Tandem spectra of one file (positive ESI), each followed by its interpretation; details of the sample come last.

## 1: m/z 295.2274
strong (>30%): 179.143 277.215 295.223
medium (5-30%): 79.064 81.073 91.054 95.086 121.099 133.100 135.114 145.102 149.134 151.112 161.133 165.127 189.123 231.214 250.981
The ion is C18H31O3+. Confidence 1.00. RT = 9.5 min.
Fragment ions: 91.054 = C7H7+; 95.086 = C7H11+; 133.100 = C10H13+; 145.102 = C11H13+; 151.112 = C10H15O+; 161.133 = C12H17+; 165.127 = C11H17O+; 179.143 = C12H19O+; 277.215 = C18H29O2+ loss of H2O; 295.223 = C18H31O3+ (precursor)

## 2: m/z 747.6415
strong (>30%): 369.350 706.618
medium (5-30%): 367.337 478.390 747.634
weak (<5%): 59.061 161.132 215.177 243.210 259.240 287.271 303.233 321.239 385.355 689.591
The ion is C49H83N2O3+. Another ion of the same compound would help confirm this. Confidence 0.95. RT = 9.9 min.
Fragment ions: 367.337 = C27H43+; 706.618 = C47H80NO3+ loss of C2H3N; 747.634 = C49H83N2O3+ (precursor)

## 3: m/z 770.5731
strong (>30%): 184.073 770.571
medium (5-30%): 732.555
Ion C43H81NO8P+, likely [M+H]+ of C43H80NO8P; structure open. Class: Glycerophospholipids. Confidence 0.91. RT = 6.2 min.
Fragment ions: 184.073 = C5H15NO4P+; 732.555 = C40H79NO8P+ loss of C3H2; 770.571 = C43H81NO8P+ (precursor)

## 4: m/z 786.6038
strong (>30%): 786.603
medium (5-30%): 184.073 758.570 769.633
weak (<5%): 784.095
The ion is C44H85NO8P+. Class: Glycerophospholipids. Confidence 0.91. RT = 9.7 min.
Fragment ions: 184.073 = C5H15NO4P+; 758.570 = C42H81NO8P+ loss of C2H4; 786.603 = C44H85NO8P+ (precursor)

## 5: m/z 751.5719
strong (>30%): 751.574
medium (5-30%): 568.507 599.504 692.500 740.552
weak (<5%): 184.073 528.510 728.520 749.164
Ion C41H81N2NaO6P+, likely [M+Na]+ of C41H81N2O6P; structure open. Class: Sphingolipids. Confidence 0.92. RT = 6.1 min.
Fragment ions: 692.500 = C38H72NNaO6P+ loss of C3H9N; 751.574 = C41H81N2NaO6P+ (precursor)

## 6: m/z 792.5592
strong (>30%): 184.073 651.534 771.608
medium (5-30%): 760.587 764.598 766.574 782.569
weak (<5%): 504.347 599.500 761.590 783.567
The ion is C45H79NO8P+. Class: Glycerophospholipids. Confidence 0.97. RT = 6.8 min.
Fragment ions: 184.073 = C5H15NO4P+; 651.534 = C43H71O4+

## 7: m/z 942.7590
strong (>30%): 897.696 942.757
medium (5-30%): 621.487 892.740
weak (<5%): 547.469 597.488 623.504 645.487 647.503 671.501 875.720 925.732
[M+NH4]+ of TG 58:11, C61H96O6 (rule-based lipid annotation). Only the total of carbons and double bonds is known. RT = 9.9 min.
Fragment ions: 597.488 = C39H65O4+; 621.487 = C41H65O4+; 623.504 = C41H67O4+; 892.740 = C57H98NO6+ loss of C4H2; 897.696 = C59H93O6+ loss of C2H7N; 925.732 = C61H97O6+ loss of NH3; 942.757 = C61H100NO6+ (precursor)

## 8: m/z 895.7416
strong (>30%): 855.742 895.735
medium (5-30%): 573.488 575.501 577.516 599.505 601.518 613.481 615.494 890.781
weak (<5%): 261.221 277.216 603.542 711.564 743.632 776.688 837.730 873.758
Ion formula probably C55H100NaO7+. RT = 9.3 min.
Fragment ions: 261.221 = C18H29O+; 895.735 = C55H100NaO7+ (precursor)

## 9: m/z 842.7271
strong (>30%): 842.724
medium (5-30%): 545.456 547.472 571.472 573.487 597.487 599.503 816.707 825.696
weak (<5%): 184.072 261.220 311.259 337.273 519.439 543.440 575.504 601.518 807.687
The ion is C53H96NO6+. Class: Glycerolipids. Confidence 1.00. RT = 9.8 min.
Fragment ions: 261.220 = C18H29O+; 311.259 = C19H35O3+; 337.273 = C21H37O3+; 519.439 = C33H59O4+; 543.440 = C35H59O4+; 545.456 = C35H61O4+; 547.472 = C35H63O4+; 571.472 = C37H63O4+; 573.487 = C37H65O4+; 575.504 = C37H67O4+; 597.487 = C39H65O4+; 599.503 = C39H67O4+; 601.518 = C39H69O4+; 807.687 = C53H91O5+ loss of H2O + NH3; 816.707 = C51H94NO6+ loss of C2H2; 825.696 = C53H93O6+ loss of NH3; 842.724 = C53H96NO6+ (precursor)

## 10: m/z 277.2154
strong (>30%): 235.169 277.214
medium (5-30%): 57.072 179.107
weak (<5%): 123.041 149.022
Ion C18H29O2+, likely [M+H]+ of C18H28O2; structure open. Confidence 0.97. RT = 5.6 min.
Fragment ions: 179.107 = C11H15O2+ loss of C7H14; 235.169 = C15H23O2+ loss of C3H6; 277.214 = C18H29O2+ (precursor)

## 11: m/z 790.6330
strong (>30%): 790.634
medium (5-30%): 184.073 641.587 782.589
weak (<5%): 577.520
The ion is C44H89NO8P+. Class: Glycerophospholipids. Confidence 0.92. RT = 8.0 min.
Fragment ions: 184.073 = C5H15NO4P+; 641.587 = C43H77O3+; 790.634 = C44H89NO8P+ (precursor)

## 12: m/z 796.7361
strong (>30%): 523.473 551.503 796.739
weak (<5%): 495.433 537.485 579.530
Ion C49H98NO6+, likely [M+NH4]+ of C49H94O6; structure open. Class: Glycerolipids. Confidence 0.96. RT = 10.4 min.
Fragment ions: 523.473 = C33H63O4+; 551.503 = C35H67O4+; 796.739 = C49H98NO6+ (precursor)

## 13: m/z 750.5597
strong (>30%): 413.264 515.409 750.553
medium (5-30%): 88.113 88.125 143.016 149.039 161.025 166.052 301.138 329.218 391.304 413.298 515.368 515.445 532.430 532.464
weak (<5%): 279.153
No confident match or formula. RT = 8.4 min

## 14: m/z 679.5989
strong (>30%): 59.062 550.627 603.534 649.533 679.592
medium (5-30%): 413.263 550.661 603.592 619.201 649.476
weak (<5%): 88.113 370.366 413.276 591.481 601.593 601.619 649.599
The ion is C41H79N2O5+. Another ion of the same compound would help confirm this. Confidence 0.94. RT = 8.1 min.
Fragment ions: 59.062 = C2H7N2+; 603.534 = C39H71O4+ loss of C2H8N2O; 679.592 = C41H79N2O5+ (precursor)

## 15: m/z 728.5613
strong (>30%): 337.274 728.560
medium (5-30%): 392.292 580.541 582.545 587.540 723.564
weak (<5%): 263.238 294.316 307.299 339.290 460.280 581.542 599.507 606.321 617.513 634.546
Ion C41H79NO7P+, likely [M+H]+ of C41H78NO7P; structure open. Class: Glycerophospholipids. Confidence 0.94. RT = 7.4 min.
Fragment ions: 307.299 = C21H39O+; 337.274 = C21H37O3+; 460.280 = C23H43NO6P+; 582.545 = C36H72NO4+; 587.540 = C39H71O3+; 599.507 = C39H67O4+; 728.560 = C41H79NO7P+ (precursor)

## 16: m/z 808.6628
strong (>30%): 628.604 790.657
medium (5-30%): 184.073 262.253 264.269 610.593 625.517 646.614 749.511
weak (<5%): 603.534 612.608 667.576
Ion C48H90NO8+, likely [M+H]+ of C48H89NO8; structure open. Class: Sphingolipids. Confidence 0.97. RT = 7.6 min.
Fragment ions: 262.253 = C18H32N+; 264.269 = C18H34N+; 610.593 = C42H76NO+; 628.604 = C42H78NO2+; 646.614 = C42H80NO3+; 790.657 = C48H88NO7+ loss of H2O

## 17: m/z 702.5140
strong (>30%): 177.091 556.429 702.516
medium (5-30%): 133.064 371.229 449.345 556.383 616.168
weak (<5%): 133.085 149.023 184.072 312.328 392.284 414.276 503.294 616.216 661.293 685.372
[M+H]+ of C39H67N5O6: Soblidotin, CCC(C)C(C(CC(=O)N1CCCC1C(OC)C(C)C(=O)NCCc1ccccc1)OC)N(C)C(=O)C(NC(=O)C(C(C)C)N(C)C)C(C)C, or an isomer much like it. Confidence 0.91. RT = 3.7 min.
Fragment ions: 133.064 = C9H9O+; 177.091 = C11H13O2+; 184.072 = C7H10N3O3+; 371.229 = C17H31N4O5+; 556.383 = C31H50N5O4+; 702.516 = C39H68N5O6+ (precursor)
Ranked candidates for C39H67N5O6 [M+H]+: Soblidotin, CCC(C)C(C(CC(=O)N1CCCC1C(OC)C(C)C(=O)NCCc1ccccc1)OC)N(C)C(=O)C(NC(=O)C(C(C)C)N(C)C)C(C)C, p=0.13; none of these, p=0.87

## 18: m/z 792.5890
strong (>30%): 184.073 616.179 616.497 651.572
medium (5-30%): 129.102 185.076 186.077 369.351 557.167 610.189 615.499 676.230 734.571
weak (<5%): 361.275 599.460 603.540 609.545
Precursor ion composition C46H83NO7P+; no structure assigned. RT = 7.6 min.
Fragment ions: 184.073 = C5H15NO4P+; 361.275 = C23H37O3+; 369.351 = C27H45+; 651.572 = C44H75O3+

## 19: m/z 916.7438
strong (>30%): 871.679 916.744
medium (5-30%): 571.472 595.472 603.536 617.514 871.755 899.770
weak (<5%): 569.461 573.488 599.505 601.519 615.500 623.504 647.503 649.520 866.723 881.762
Ion C59H98NO6+, likely [M+NH4]+ of C59H94O6; structure open. Class: Glycerolipids. Confidence 0.93. RT = 9.8 min.
Fragment ions: 571.472 = C37H63O4+; 595.472 = C39H63O4+; 599.505 = C39H67O4+; 601.519 = C39H69O4+; 603.536 = C39H71O4+; 615.500 = C39H67O5+; 617.514 = C39H69O5+; 649.520 = C43H69O4+; 866.723 = C55H96NO6+ loss of C4H2; 871.679 = C57H91O6+ loss of C2H7N; 916.744 = C59H98NO6+ (precursor)

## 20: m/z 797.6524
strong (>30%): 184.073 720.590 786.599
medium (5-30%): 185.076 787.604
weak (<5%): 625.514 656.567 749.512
The ion is C46H90N2O6P+. Confidence 0.97. RT = 7.1 min.
Fragment ions: 184.073 = C5H15NO4P+

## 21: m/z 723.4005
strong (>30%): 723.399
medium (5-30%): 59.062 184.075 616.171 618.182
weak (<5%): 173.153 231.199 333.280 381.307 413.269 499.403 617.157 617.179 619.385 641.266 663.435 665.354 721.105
Unknown. RT = 4.4 min

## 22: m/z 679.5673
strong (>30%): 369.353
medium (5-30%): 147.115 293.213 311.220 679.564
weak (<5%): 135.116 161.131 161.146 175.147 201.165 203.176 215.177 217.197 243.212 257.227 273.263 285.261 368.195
The ion is C45H75O4+. Class: Steroids and steroid derivatives. Confidence 0.98. RT = 8.8 min.
Fragment ions: 147.115 = C11H15+; 175.147 = C13H19+; 293.213 = C18H29O3+; 311.220 = C18H31O4+; 369.353 = C27H45+; 679.564 = C45H75O4+ (precursor)

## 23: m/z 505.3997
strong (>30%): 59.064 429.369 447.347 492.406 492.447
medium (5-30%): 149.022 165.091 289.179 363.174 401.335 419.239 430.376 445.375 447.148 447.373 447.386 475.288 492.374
Unassigned. RT = 5.5 min

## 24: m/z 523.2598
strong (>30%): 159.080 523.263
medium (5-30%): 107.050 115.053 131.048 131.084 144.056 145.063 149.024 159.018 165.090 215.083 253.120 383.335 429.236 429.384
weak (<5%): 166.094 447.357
Unknown. RT = 5.4 min

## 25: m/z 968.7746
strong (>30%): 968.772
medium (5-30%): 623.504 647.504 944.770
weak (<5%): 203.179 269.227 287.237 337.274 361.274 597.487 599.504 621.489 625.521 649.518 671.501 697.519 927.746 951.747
The ion is C63H102NO6+. Class: Glycerolipids. Confidence 0.99. RT = 10.0 min.
Fragment ions: 203.179 = C15H23+; 269.227 = C20H29+; 287.237 = C20H31O+; 337.274 = C21H37O3+; 361.274 = C23H37O3+; 599.504 = C39H67O4+; 621.489 = C41H65O4+; 623.504 = C41H67O4+; 647.504 = C43H67O4+; 649.518 = C43H69O4+; 927.746 = C61H99O6+ loss of C2H3N; 951.747 = C63H99O6+ loss of NH3; 968.772 = C63H102NO6+ (precursor)

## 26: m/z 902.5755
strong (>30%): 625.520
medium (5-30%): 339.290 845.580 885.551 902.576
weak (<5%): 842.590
The ion is C47H85NO13P+. Confidence 1.00. RT = 5.3 min.
Fragment ions: 339.290 = C21H39O3+; 885.551 = C47H82O13P+ loss of NH3; 902.576 = C47H85NO13P+ (precursor)

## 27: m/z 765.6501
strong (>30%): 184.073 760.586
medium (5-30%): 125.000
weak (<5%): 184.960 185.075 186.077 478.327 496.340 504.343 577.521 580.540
[M+NH4]+ of PC O-34:0, C42H86NO7P. Confidence 0.94. RT = 6.7 min.
Fragment ions: 125.000 = C2H6O4P+; 184.073 = C5H15NO4P+; 186.077 = C8H12NO4+; 496.340 = C24H51NO7P+

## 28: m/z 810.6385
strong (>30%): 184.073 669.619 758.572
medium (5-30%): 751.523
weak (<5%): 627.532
The ion is best explained as C47H89NO7P+. RT = 8.4 min.
Fragment ions: 184.073 = C5H15NO4P+; 669.619 = C45H81O3+

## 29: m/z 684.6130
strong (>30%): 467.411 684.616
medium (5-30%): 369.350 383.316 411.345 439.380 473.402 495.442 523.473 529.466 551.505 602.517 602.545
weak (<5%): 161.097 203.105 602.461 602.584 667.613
The ion is C41H82NO6+. Class: Glycerolipids. Confidence 1.00. RT = 9.2 min.
Fragment ions: 161.097 = C11H13O+; 203.105 = C13H15O2+; 369.350 = C27H45+; 383.316 = C23H43O4+; 411.345 = C25H47O4+; 439.380 = C27H51O4+; 467.411 = C29H55O4+; 495.442 = C31H59O4+; 523.473 = C33H63O4+; 551.505 = C35H67O4+; 602.584 = C40H76NO2+ loss of CH6O4; 684.616 = C41H82NO6+ (precursor)

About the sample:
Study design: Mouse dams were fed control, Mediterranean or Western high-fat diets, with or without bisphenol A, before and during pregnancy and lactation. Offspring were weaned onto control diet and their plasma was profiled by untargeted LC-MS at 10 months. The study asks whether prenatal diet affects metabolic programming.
Sample: run type: pooled QC
Project: Metabolomics Workbench ST000670 - GNPS - Exposure to high fat diets and bisphenol
